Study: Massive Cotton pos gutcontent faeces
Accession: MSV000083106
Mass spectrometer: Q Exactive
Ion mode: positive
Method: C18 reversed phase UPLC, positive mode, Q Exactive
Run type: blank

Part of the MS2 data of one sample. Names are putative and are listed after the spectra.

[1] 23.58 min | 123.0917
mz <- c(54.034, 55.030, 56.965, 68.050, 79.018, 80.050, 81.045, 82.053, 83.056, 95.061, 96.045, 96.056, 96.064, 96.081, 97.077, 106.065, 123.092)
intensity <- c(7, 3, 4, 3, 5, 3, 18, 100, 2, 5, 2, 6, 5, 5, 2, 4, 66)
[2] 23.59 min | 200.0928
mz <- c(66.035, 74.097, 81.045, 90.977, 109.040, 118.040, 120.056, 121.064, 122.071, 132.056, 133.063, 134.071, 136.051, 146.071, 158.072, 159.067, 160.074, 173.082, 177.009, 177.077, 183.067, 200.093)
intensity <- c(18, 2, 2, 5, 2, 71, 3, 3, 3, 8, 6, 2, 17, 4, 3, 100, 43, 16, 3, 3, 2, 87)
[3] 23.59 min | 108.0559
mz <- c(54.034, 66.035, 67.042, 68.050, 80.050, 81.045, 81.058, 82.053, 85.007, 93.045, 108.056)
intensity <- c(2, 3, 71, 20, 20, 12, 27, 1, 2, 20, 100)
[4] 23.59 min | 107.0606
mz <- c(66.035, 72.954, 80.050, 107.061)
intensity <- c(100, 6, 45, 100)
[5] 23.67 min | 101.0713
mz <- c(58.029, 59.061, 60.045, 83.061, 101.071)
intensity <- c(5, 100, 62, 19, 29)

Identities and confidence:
1 (123.0917): C7H11N2+; most likely C7H10N2 as [M+H]+. No structure assigned.
Annotated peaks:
  123.092 precursor
  106.065 C7H8N+ (loss of NH3)
  96.081 C6H10N+ (loss of HCN)
  95.061 C5H7N2+ (loss of C2H4)
  81.045 C4H5N2+ (loss of C3H6)
  54.034 C3H4N+ (loss of C4H7N)
Possible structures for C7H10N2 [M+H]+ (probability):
  0.26 N-prop-2-enyl-1H-pyrrol-2-amine, C=CCNc1ccc[nH]1
  0.11 N-prop-2-enyl-1H-pyrrol-3-amine, C=CCNc1cc[nH]c1
  0.04 N-prop-2-enylpyrrol-1-amine, C=CCNn1cccc1
  0.59 something else
2 (200.0928): Ion formula C10H10N5+; adduct and structure open. Confidence 0.95.
Annotated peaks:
  200.093 precursor
  173.082 C9H9N4+ (loss of HCN)
  160.074 C8H8N4+•
  159.067 C8H7N4+ (loss of C2H3N)
  146.071 C8H8N3+ (loss of C2H2N2)
  132.056 C7H6N3+ (loss of C3H4N2)
  118.040 C6H4N3+ (loss of C4H6N2)
  66.035 C4H4N+ (loss of C6H6N4)
3 (108.0559): C5H6N3+; most likely C5H5N3 as [M+H]+. No structure assigned.
Annotated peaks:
  108.056 precursor
  81.045 C4H5N2+ (loss of HCN)
  68.050 C4H6N+ (loss of CN2)
4 (107.0606): Ion formula C6H7N2+; adduct and structure open. Confidence 0.97.
Annotated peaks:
  107.061 precursor
  80.050 C5H6N+ (loss of HCN)
  66.035 C4H4N+ (loss of C2H3N)
5 (101.0713): Ion formula C4H9N2O+; adduct and structure open. Confidence 0.95.
Annotated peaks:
  101.071 precursor
  83.061 C4H7N2+ (loss of H2O)
  60.045 C2H6NO+ (loss of C2H3N)
  59.061 C2H7N2+ (loss of C2H2O)
  58.029 C2H4NO+ (loss of C2H5N)
